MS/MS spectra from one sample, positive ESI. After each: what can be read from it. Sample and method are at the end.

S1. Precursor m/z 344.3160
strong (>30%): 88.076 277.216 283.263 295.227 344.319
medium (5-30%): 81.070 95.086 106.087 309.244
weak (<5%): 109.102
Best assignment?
C20H42NO3+; most likely C20H41NO3 as [M+H]+. No structure assigned. Elutes at 637 s.
Annotated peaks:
- m/z 81.070 C6H9+
- m/z 88.076 C4H10NO+
- m/z 95.086 C7H11+
- m/z 106.087 C4H12NO2+
- m/z 109.102 C8H13+
- m/z 283.263 C18H35O2+ (loss of C2H7NO)
- m/z 344.319 precursor
Possible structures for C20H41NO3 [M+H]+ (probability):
- N,N-bis(2-hydroxyethyl)hexadecanamide, CCCCCCCCCCCCCCCC(=O)N(CCO)CCO 0.45
- 2-(2-hydroxyethylamino)ethyl hexadecanoate, CCCCCCCCCCCCCCCC(=O)OCCNCCO (in silico) 0.05
- other 0.50

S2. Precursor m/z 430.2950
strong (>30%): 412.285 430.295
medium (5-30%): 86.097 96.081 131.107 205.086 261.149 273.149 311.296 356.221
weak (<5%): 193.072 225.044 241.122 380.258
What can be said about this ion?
The ion is C26H40NO4+. Elutes at 644 s.
Annotated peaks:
- m/z 86.097 C5H12N+
- m/z 96.081 C6H10N+
- m/z 131.107 C7H15O2+
- m/z 205.086 C12H13O3+
- m/z 241.122 C16H17O2+
- m/z 261.149 C16H21O3+
- m/z 273.149 C17H21O3+
- m/z 380.258 C25H34NO2+ (loss of CH6O2)
- m/z 412.285 C26H38NO3+ (loss of H2O)
- m/z 430.295 precursor

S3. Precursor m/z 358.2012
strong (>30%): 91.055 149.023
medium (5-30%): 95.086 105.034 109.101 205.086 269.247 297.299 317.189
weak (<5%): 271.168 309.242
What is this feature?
C21H28NO4+; most likely C21H24O4 as [M+NH4]+. No structure assigned. Elutes at 631 s.
Annotated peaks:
- m/z 91.055 C7H7+
- m/z 95.086 C7H11+
- m/z 105.034 C7H5O+
- m/z 109.101 C8H13+
- m/z 149.023 C8H5O3+
- m/z 205.086 C12H13O3+
Possible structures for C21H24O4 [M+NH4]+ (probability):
- 1-O-butyl 2-O-(1-phenylpropyl) benzene-1,2-dicarboxylate, CCCCOC(=O)c1ccccc1C(=O)OC(CC)c1ccccc1 0.11
- 1-O-butyl 2-O-(3-phenylpropyl) benzene-1,2-dicarboxylate, CCCCOC(=O)c1ccccc1C(=O)OCCCc1ccccc1 0.06
- 1-O-butyl 3-O-(3-phenylpropyl) benzene-1,3-dicarboxylate, CCCCOC(=O)c1cccc(C(=O)OCCCc2ccccc2)c1 0.03
- other 0.80

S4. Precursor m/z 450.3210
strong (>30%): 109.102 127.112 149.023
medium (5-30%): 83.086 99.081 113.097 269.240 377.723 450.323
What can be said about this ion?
Best ion formula, uncertain: C26H44NO5+. Elutes at 661 s.
Annotated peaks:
- m/z 83.086 C6H11+
- m/z 99.081 C6H11O+
- m/z 109.102 C8H13+
- m/z 113.097 C7H13O+
- m/z 127.112 C8H15O+
- m/z 149.023 C8H5O3+
- m/z 450.323 precursor

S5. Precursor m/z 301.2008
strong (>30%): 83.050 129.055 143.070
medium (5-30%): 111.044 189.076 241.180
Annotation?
C16H29O5+; most likely C16H28O5 as [M+H]+. No structure assigned. Elutes at 630 s.
Annotated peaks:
- m/z 83.050 C5H7O+
- m/z 111.044 C6H7O2+
- m/z 129.055 C6H9O3+
- m/z 143.070 C7H11O3+
- m/z 189.076 C8H13O5+
- m/z 241.180 C14H25O3+ (loss of C2H4O2)

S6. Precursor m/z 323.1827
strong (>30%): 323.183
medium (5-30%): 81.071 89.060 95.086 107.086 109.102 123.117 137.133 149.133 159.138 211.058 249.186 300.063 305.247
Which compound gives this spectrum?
C16H28NaO5+; most likely C16H28O5 as [M+Na]+. No structure assigned. Another ion of the same compound would help confirm this. Elutes at 631 s.
Annotated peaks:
- m/z 81.071 C6H9+
- m/z 89.060 C4H9O2+
- m/z 95.086 C7H11+
- m/z 107.086 C8H11+
- m/z 109.102 C8H13+
- m/z 123.117 C9H15+
- m/z 137.133 C10H17+
- m/z 149.133 C11H17+
- m/z 159.138 C9H19O2+
- m/z 211.058 C8H12NaO5+
- m/z 249.186 C16H25O2+ (loss of H3NaO3)
- m/z 323.183 precursor

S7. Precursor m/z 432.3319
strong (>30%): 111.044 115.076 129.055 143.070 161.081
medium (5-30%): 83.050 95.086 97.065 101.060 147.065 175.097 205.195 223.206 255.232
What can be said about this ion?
C23H46NO6+; most likely C23H42O6 as [M+NH4]+. No structure assigned. Elutes at 671 s.
Annotated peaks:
- m/z 83.050 C5H7O+
- m/z 95.086 C7H11+
- m/z 97.065 C6H9O+
- m/z 101.060 C5H9O2+
- m/z 111.044 C6H7O2+
- m/z 115.076 C6H11O2+
- m/z 129.055 C6H9O3+
- m/z 143.070 C7H11O3+
- m/z 147.065 C6H11O4+
- m/z 161.081 C7H13O4+
- m/z 175.097 C8H15O4+
- m/z 205.195 C15H25+
- m/z 223.206 C15H27O+
- m/z 255.232 C16H31O2+

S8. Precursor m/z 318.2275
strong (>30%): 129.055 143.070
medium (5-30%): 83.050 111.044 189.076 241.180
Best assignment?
The ion is C16H32NO5+. Elutes at 630 s.
Annotated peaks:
- m/z 83.050 C5H7O+
- m/z 111.044 C6H7O2+
- m/z 129.055 C6H9O3+
- m/z 143.070 C7H11O3+
- m/z 189.076 C8H13O5+
- m/z 241.180 C14H25O3+ (loss of C2H7NO2)

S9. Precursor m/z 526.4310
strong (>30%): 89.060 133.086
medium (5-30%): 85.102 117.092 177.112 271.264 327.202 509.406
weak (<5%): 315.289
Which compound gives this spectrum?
C27H60NO8+; most likely C27H56O8 as [M+NH4]+. No structure assigned. Elutes at 665 s.
Annotated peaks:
- m/z 85.102 C6H13+
- m/z 117.092 C6H13O2+
- m/z 271.264 C17H35O2+
- m/z 327.202 C14H31O8+
- m/z 509.406 C27H57O8+ (loss of NH3)
Possible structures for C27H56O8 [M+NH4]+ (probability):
- CCCCCCCCCCCCCOCCOCCOCCOCCOCCOCCOCCO 0.19
- CCCCCCCCCCCC(C)OCCOCCOCCOCCOCCOCCOCCO (in silico) 0.10
- other 0.71

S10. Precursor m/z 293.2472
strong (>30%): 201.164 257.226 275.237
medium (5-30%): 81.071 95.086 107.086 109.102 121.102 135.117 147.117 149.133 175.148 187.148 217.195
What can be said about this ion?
The ion is C19H33O2+. Elutes at 653 s.
Annotated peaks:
- m/z 81.071 C6H9+
- m/z 95.086 C7H11+
- m/z 107.086 C8H11+
- m/z 109.102 C8H13+
- m/z 121.102 C9H13+
- m/z 135.117 C10H15+
- m/z 147.117 C11H15+
- m/z 149.133 C11H17+
- m/z 175.148 C13H19+
- m/z 217.195 C16H25+ (loss of C3H8O2)
- m/z 257.226 C19H29+ (loss of 2 H2O)
- m/z 275.237 C19H31O+ (loss of H2O)

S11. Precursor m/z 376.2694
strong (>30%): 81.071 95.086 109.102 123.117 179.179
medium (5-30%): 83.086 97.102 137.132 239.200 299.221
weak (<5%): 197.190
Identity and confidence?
The ion is C19H38NO6+. Elutes at 634 s.
Annotated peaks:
- m/z 81.071 C6H9+
- m/z 83.086 C6H11+
- m/z 95.086 C7H11+
- m/z 97.102 C7H13+
- m/z 109.102 C8H13+
- m/z 123.117 C9H15+
- m/z 137.132 C10H17+
- m/z 179.179 C13H23+
- m/z 197.190 C13H25O+
- m/z 239.200 C15H27O2+
- m/z 299.221 C17H31O4+ (loss of C2H7NO2)

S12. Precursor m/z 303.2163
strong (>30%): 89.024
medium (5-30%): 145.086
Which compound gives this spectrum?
C16H31O5+; most likely C16H30O5 as [M+H]+. No structure assigned. Elutes at 649 s.
Annotated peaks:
- m/z 89.024 C3H5O3+
- m/z 145.086 C7H13O3+

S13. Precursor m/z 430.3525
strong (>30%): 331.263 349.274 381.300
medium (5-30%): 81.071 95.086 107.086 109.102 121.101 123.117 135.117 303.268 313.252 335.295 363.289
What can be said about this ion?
The ion is C24H48NO5+. Elutes at 672 s.
Annotated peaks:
- m/z 81.071 C6H9+
- m/z 95.086 C7H11+
- m/z 107.086 C8H11+
- m/z 109.102 C8H13+
- m/z 121.101 C9H13+
- m/z 123.117 C9H15+
- m/z 135.117 C10H15+
- m/z 303.268 C21H35O+
- m/z 313.252 C22H33O+
- m/z 331.263 C22H35O2+ (loss of C2H13NO3)
- m/z 335.295 C22H39O2+ (loss of C2H9NO3)
- m/z 349.274 C22H37O3+ (loss of C2H11NO2)
- m/z 363.289 C23H39O3+ (loss of CH9NO2)
- m/z 381.300 C23H41O4+ (loss of CH7NO)

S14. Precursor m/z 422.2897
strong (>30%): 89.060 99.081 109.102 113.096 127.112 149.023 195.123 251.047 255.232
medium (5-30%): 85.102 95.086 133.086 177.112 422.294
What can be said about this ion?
The ion is C24H40NO5+. Elutes at 662 s.
Annotated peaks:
- m/z 85.102 C6H13+
- m/z 95.086 C7H11+
- m/z 99.081 C6H11O+
- m/z 109.102 C8H13+
- m/z 113.096 C7H13O+
- m/z 127.112 C8H15O+
- m/z 149.023 C8H5O3+
- m/z 195.123 C8H19O5+
- m/z 255.232 C16H31O2+
- m/z 422.294 precursor

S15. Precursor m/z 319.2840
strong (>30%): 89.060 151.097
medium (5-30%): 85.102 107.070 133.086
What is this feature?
[M+H]+ of C18H38O4. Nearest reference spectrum Triethylene Glycol Monododecyl Ether, CCCCCCCCCCCCOCCOCCOCCO; the fit is partial, so an isomer is as likely. Chain isomers are possible. Elutes at 655 s.
Annotated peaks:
- m/z 85.102 C6H13+
- m/z 107.070 C4H11O3+
- m/z 151.097 C6H15O4+

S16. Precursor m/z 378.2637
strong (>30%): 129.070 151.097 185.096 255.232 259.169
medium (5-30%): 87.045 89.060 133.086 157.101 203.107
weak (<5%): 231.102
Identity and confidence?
The ion is C22H36NO4+. Elutes at 664 s.
Annotated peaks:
- m/z 87.045 C4H7O2+
- m/z 129.070 C10H9+
- m/z 151.097 C6H15O4+
- m/z 157.101 C12H13+
- m/z 185.096 C13H13O+
- m/z 203.107 C13H15O2+
- m/z 255.232 C16H31O2+
- m/z 259.169 C17H23O2+

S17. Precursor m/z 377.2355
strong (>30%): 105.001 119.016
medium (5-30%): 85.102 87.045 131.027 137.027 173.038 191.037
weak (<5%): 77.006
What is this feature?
C19H37O5S+; most likely C19H36O5S as [M+H]+. No structure assigned. Likely class: Carboxylic acids and derivatives. Elutes at 648 s.
Annotated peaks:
- m/z 77.006 C2H5OS+
- m/z 85.102 C6H13+
- m/z 87.045 C4H7O2+
- m/z 105.001 C3H5O2S+
- m/z 119.016 C4H7O2S+
- m/z 137.027 C4H9O3S+
- m/z 191.037 C7H11O4S+

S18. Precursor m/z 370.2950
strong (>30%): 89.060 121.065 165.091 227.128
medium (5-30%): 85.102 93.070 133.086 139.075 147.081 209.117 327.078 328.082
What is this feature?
C21H40NO4+; most likely C21H36O4 as [M+NH4]+. No structure assigned. Likely class: Phenol ethers. Elutes at 643 s.
Annotated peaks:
- m/z 85.102 C6H13+
- m/z 93.070 C7H9+
- m/z 121.065 C8H9O+
- m/z 139.075 C8H11O2+
- m/z 147.081 C10H11O+
- m/z 165.091 C10H13O2+
- m/z 227.128 C12H19O4+
Possible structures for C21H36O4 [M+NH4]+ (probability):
- CCCCCCC(C)(C)c1ccc(OCCOCCOCCO)cc1 0.29
- other 0.71

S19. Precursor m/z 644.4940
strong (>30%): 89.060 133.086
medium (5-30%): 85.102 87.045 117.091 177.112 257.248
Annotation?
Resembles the [M+NH4]+ spectrum of Polidocanol (CCCCCCCCCCCCOCCOCCOCCOCCOCCOCCOCCOCCOCCO, m/z 600.4681); the precursor differs by +C2H4O. 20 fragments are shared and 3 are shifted. Likely C32H66O11, observed as [M+NH4]+. Treat the relationship as a lead only. Elutes at 649 s.
Annotated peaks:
- m/z 85.102 C6H13+
- m/z 87.045 C4H7O2+
- m/z 89.060 C4H9O2+
- m/z 117.091 C6H13O2+
- m/z 133.086 C6H13O3+
- m/z 177.112 C8H17O4+
- m/z 257.248 C16H33O2+

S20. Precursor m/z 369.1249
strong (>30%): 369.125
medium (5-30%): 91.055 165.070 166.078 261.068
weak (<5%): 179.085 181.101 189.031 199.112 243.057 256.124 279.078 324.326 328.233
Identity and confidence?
The ion is C21H22O4P+. Elutes at 646 s.
Annotated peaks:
- m/z 91.055 C7H7+
- m/z 165.070 C13H9+
- m/z 166.078 C13H10+•
- m/z 181.101 C14H13+
- m/z 189.031 C7H10O4P+
- m/z 199.112 C14H15O+
- m/z 256.124 C20H16+•
- m/z 261.068 C14H14O3P+
- m/z 279.078 C14H16O4P+ (loss of C7H6)
- m/z 369.125 precursor

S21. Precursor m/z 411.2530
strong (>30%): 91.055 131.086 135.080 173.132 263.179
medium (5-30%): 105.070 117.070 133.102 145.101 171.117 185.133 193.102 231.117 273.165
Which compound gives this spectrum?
C26H35O4+; most likely C26H34O4 as [M+H]+. No structure assigned. Elutes at 670 s.
Annotated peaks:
- m/z 91.055 C7H7+
- m/z 105.070 C8H9+
- m/z 117.070 C9H9+
- m/z 131.086 C10H11+
- m/z 133.102 C10H13+
- m/z 135.080 C9H11O+
- m/z 145.101 C11H13+
- m/z 171.117 C13H15+
- m/z 173.132 C13H17+
- m/z 185.133 C14H17+
- m/z 193.102 C15H13+
- m/z 263.179 C20H23+

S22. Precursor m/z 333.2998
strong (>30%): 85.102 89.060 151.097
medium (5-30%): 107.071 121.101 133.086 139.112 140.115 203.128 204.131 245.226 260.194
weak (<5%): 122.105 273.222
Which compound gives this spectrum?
C19H41O4+; most likely C19H40O4 as [M+H]+. No structure assigned. Elutes at 668 s.
Annotated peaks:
- m/z 85.102 C6H13+
- m/z 107.071 C4H11O3+
- m/z 121.101 C9H13+
- m/z 139.112 C9H15O+
- m/z 151.097 C6H15O4+
- m/z 245.226 C18H29+ (loss of CH12O4)
Possible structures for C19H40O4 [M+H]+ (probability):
- 2-[2-(2-tridecoxyethoxy)ethoxy]ethanol, CCCCCCCCCCCCCOCCOCCOCCO 0.17
- other 0.83

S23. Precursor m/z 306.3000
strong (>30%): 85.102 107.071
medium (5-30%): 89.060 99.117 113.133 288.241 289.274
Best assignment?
C17H40NO3+; most likely C17H36O3 as [M+NH4]+. No structure assigned. Elutes at 651 s.
Annotated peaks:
- m/z 85.102 C6H13+
- m/z 99.117 C7H15+
- m/z 107.071 C4H11O3+
- m/z 113.133 C8H17+
- m/z 289.274 C17H37O3+ (loss of NH3)
Possible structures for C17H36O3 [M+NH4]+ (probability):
- 2-(2-tridecoxyethoxy)ethanol, CCCCCCCCCCCCCOCCOCCO 0.16
- 2-[2-(11-methyldodecoxy)ethoxy]ethanol, CC(C)CCCCCCCCCCOCCOCCO 0.08
- CCC(C)CCCCCCCCCOCCOCCO (in silico) 0.03
- other 0.73

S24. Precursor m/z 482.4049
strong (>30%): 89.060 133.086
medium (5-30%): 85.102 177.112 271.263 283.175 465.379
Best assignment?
C25H56NO7+; most likely C25H52O7 as [M+NH4]+. No structure assigned. Elutes at 666 s.
Annotated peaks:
- m/z 85.102 C6H13+
- m/z 283.175 C12H27O7+
- m/z 465.379 C25H53O7+ (loss of NH3)
Possible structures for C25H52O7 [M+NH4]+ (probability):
- CCCCCCCCCCCCCOCCOCCOCCOCCOCCOCCO 0.30
- CC(C)CCCCCCCCCCOCCOCCOCCOCCOCCOCCO 0.12
- other 0.58

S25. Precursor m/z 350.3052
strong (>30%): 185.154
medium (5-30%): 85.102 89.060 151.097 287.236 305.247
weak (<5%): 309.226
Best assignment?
The ion is C22H40NO2+. Elutes at 645 s.
Annotated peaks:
- m/z 85.102 C6H13+
- m/z 185.154 C11H21O2+
- m/z 287.236 C20H31O+ (loss of C2H9NO)
- m/z 305.247 C20H33O2+ (loss of C2H7N)
Possible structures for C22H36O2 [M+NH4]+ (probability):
- Ganaxolone, CC(=O)C1CCC2C3CCC4CC(C)(O)CCC4(C)C3CCC12C 0.11
- other 0.89

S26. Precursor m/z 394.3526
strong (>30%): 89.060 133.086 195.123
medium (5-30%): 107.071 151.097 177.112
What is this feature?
C21H48NO5+; most likely C21H44O5 as [M+NH4]+. No structure assigned. Elutes at 662 s.
Annotated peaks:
- m/z 107.071 C4H11O3+
- m/z 151.097 C6H15O4+
- m/z 195.123 C8H19O5+
Possible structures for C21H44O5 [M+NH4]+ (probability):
- 2-[2-[2-(2-tridecoxyethoxy)ethoxy]ethoxy]ethanol, CCCCCCCCCCCCCOCCOCCOCCOCCO 0.13
- 2-[2-[2-(2-tridecan-7-yloxyethoxy)ethoxy]ethoxy]ethanol, CCCCCCC(CCCCCC)OCCOCCOCCOCCO 0.06
- CCCCCCCCCCCC(C)OCCOCCOCCOCCO (in silico) 0.04
- other 0.77

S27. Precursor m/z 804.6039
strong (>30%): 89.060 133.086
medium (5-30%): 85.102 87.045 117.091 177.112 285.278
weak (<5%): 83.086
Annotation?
C40H86NO14+; most likely C40H82O14 as [M+NH4]+. No structure assigned. Elutes at 674 s.
Annotated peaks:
- m/z 83.086 C6H11+
- m/z 85.102 C6H13+
- m/z 87.045 C4H7O2+
- m/z 89.060 C4H9O2+
- m/z 117.091 C6H13O2+
- m/z 133.086 C6H13O3+
- m/z 177.112 C8H17O4+
- m/z 285.278 C18H37O2+
Possible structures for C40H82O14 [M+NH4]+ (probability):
- CCCCCCCCCCCCCCOCCOCCOCCOCCOCCOCCOCCOCCOCCOCCOCCOCCOCCO 0.49
- other 0.51

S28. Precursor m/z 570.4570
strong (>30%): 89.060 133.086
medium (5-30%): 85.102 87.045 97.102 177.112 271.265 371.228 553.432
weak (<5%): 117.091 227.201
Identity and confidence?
Level 3: related to the [M+NH4]+ ion of Polidocanol, CCCCCCCCCCCCOCCOCCOCCOCCOCCOCCOCCOCCOCCO, with -CH2O (-30.0106 Da). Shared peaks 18, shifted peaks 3. Likely C29H60O9, observed as [M+NH4]+. The scaffold is a hypothesis. Elutes at 665 s.
Annotated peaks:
- m/z 85.102 C6H13+
- m/z 87.045 C4H7O2+
- m/z 89.060 C4H9O2+
- m/z 97.102 C7H13+
- m/z 117.091 C6H13O2+
- m/z 133.086 C6H13O3+
- m/z 177.112 C8H17O4+
- m/z 271.265 C17H35O2+
- m/z 371.228 C16H35O9+
- m/z 553.432 C29H61O9+ (loss of NH3)

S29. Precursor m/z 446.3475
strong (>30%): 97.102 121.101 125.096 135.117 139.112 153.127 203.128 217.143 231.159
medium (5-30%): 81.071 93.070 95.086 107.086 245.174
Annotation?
C24H48NO6+; most likely C24H44O6 as [M+NH4]+. No structure assigned. Elutes at 675 s.
Annotated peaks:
- m/z 81.071 C6H9+
- m/z 93.070 C7H9+
- m/z 95.086 C7H11+
- m/z 97.102 C7H13+
- m/z 107.086 C8H11+
- m/z 121.101 C9H13+
- m/z 125.096 C8H13O+
- m/z 135.117 C10H15+
- m/z 139.112 C9H15O+
- m/z 153.127 C10H17O+
- m/z 203.128 C10H19O4+
- m/z 217.143 C11H21O4+
- m/z 231.159 C12H23O4+
- m/z 245.174 C13H25O4+

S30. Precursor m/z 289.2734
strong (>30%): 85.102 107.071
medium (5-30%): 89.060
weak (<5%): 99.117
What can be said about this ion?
The ion is C17H37O3+. Elutes at 652 s.
Annotated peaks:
- m/z 85.102 C6H13+
- m/z 99.117 C7H15+
- m/z 107.071 C4H11O3+

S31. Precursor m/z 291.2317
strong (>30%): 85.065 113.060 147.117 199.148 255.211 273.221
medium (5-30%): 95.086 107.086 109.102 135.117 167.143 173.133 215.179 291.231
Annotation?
The ion is C19H31O2+. Elutes at 647 s.
Annotated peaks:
- m/z 85.065 C5H9O+
- m/z 95.086 C7H11+
- m/z 107.086 C8H11+
- m/z 109.102 C8H13+
- m/z 113.060 C6H9O2+
- m/z 135.117 C10H15+
- m/z 147.117 C11H15+
- m/z 167.143 C11H19O+
- m/z 173.133 C13H17+
- m/z 215.179 C16H23+ (loss of C3H8O2)
- m/z 255.211 C19H27+ (loss of 2 H2O)
- m/z 273.221 C19H29O+ (loss of H2O)
- m/z 291.231 precursor

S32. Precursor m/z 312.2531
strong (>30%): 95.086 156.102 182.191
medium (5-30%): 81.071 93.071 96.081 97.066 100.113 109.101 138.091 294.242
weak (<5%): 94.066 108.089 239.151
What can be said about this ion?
Best ion formula, uncertain: C18H34NO3+. Elutes at 667 s.
Annotated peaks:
- m/z 81.071 C6H9+
- m/z 93.071 C7H9+
- m/z 94.066 C6H8N+
- m/z 95.086 C7H11+
- m/z 96.081 C6H10N+
- m/z 97.066 C6H9O+
- m/z 100.113 C6H14N+
- m/z 109.101 C8H13+
- m/z 138.091 C8H12NO+
- m/z 156.102 C8H14NO2+
- m/z 182.191 C12H24N+
- m/z 294.242 C18H32NO2+ (loss of H2O)

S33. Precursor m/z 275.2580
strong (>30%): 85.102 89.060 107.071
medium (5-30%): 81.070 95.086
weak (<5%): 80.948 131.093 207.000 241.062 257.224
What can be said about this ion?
C16H35O3+; most likely C16H34O3 as [M+H]+. No structure assigned. Elutes at 640 s.
Annotated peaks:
- m/z 81.070 C6H9+
- m/z 85.102 C6H13+
- m/z 95.086 C7H11+
- m/z 107.071 C4H11O3+
Possible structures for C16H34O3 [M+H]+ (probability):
- 2-(2-dodecoxyethoxy)ethanol, CCCCCCCCCCCCOCCOCCO 0.30
- other 0.70

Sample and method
Source given for the study: environmental samples
Acquired on: Q Exactive
Material: seawater dissolved organic matter
Method: acidic mobile phase
Setting: surface seawater, pier
Title: 2D-DOM I
Accession: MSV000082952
